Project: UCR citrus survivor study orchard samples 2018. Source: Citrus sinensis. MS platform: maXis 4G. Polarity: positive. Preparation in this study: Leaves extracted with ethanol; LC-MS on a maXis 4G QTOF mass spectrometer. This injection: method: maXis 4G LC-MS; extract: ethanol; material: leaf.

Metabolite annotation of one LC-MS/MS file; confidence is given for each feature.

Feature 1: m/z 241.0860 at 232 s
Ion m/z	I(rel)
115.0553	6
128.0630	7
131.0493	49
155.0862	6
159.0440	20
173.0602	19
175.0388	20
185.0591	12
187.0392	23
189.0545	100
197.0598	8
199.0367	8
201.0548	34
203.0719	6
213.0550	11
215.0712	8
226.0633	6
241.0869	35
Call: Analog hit: Micromarin F | COc1ccc2ccc(=O)oc2c1CC=C(C)CO | [M+H-H2O]+ | delta -2.0157 | -H2. Ion formula C15H13O3+. The link is tentative.

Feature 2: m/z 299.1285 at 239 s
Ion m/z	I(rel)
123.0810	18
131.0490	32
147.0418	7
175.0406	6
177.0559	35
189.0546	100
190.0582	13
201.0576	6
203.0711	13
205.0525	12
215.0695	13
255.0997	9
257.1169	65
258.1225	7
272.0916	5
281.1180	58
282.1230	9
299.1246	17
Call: Peaks explained: 281.1180 C18H17O3+, 257.1169 C16H17O3+, 189.0546 C11H9O3+, 131.0490 C9H7O+. Composition C18H19O4+; not identified further. Likely class: Coumarins and derivatives. (p = 0.99)

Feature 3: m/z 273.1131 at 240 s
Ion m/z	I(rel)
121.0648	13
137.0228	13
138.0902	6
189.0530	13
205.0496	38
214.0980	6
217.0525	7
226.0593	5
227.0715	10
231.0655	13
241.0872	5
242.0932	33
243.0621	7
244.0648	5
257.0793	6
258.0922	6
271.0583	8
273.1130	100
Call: Fragments: 231.0655 C13H11O4+, 205.0496 C11H9O4+, 137.0228 C7H5O3+, 121.0648 C8H9O+. Composition C16H17O4+; not identified further. (p = 1.00)

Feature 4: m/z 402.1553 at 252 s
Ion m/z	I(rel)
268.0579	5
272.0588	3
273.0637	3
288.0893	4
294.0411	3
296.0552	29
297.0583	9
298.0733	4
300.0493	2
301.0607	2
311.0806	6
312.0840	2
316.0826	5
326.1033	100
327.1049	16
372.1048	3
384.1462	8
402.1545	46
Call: Assigned ions: 384.1462 C21H22NO6+, 326.1033 C18H16NO5+, 316.0826 C16H14NO6+. C21H24NO7+; most likely C21H23NO7 as [M+H]+. No structure assigned. Likely class: Quinolines and derivatives. (p = 0.97)

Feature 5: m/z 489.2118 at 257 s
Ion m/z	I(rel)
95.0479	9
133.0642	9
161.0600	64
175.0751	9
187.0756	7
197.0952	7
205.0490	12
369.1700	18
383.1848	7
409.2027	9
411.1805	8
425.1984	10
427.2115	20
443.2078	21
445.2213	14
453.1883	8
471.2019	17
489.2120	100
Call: C26H33O9+; most likely C26H32O9 as [M+H]+. No structure assigned. (p = 0.96)

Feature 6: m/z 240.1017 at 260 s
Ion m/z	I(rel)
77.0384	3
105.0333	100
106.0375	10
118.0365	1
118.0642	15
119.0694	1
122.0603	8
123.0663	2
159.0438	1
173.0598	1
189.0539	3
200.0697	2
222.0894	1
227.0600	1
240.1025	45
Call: Fragment formulas: 118.0642 C8H8N+, 105.0333 C7H5O+. C15H14NO2+; most likely C15H13NO2 as [M+H]+. No structure assigned. (p = 0.90)

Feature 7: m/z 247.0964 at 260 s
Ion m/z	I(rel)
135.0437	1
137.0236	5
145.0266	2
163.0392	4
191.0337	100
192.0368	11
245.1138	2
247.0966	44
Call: Assigned ions: 191.0337 C10H7O4+, 137.0236 C7H5O3+. Composition C14H15O4+; not identified further. (p = 1.00)

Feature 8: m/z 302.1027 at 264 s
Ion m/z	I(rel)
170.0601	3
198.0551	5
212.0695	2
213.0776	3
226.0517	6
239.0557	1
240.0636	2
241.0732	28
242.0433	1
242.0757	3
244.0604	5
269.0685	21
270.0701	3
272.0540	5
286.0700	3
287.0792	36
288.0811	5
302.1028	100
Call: Main product ions: 286.0700 C15H12NO5+, 272.0540 C14H10NO5+, 244.0604 C13H10NO4+, 198.0551 C12H8NO2+. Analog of 2-hydroxy-1,3-dimethoxy-10-methylacridin-9-one (COc1cc2c(c(OC)c1O)c(=O)c1ccccc1n2C); mass difference +15.9949, +O. So [M+H]+ of C16H15NO5. Suggests an extra oxygen (hydroxylated or oxidized form). The link is tentative.

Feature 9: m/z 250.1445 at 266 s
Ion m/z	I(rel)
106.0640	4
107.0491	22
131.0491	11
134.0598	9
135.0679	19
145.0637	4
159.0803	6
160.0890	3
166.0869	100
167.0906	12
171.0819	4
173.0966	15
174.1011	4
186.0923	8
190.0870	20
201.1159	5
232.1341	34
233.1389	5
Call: Assigned ions: 232.1341 C14H18NO2+, 166.0869 C9H12NO2+. Composition C14H20NO3+; not identified further. Likely class: Phenol ethers. (p = 1.00)

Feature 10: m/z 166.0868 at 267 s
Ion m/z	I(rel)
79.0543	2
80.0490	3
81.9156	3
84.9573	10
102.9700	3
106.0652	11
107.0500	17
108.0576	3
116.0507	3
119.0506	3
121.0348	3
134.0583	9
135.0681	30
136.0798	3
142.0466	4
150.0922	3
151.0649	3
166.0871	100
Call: Fragments: 107.0500 C7H7O+, 106.0652 C7H8N+. Composition C9H12NO2+; not identified further. (p = 1.00)

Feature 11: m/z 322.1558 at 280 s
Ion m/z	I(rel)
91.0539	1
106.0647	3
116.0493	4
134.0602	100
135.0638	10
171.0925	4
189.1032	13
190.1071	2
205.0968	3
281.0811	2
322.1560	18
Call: Fragments: 189.1032 C11H13N2O+, 134.0602 C8H8NO+. C19H20N3O2+; most likely C19H19N3O2 as [M+H]+. No structure assigned. (p = 0.96).
Structure candidates for C19H19N3O2 [M+H]+, most likely first: CNc1ccccc1C(=O)N1CCOC(c2cccc(C#N)c2)C1 (in silico), p=13%; something else, p=87%

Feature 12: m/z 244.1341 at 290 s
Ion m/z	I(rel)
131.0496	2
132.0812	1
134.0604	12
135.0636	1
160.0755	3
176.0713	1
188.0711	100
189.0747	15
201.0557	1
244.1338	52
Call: Main product ions: 188.0711 C11H10NO2+, 134.0604 C8H8NO+. C15H18NO2+; most likely C15H17NO2 as [M+H]+. No structure assigned. Likely class: Quinolines and derivatives. (p = 0.99).
Structure candidates for C15H17NO2 [M+H]+, most likely first: Cn1c(=O)c2c(c3ccccc31)OC(C)(C)CC2, p=20%; something else, p=80%
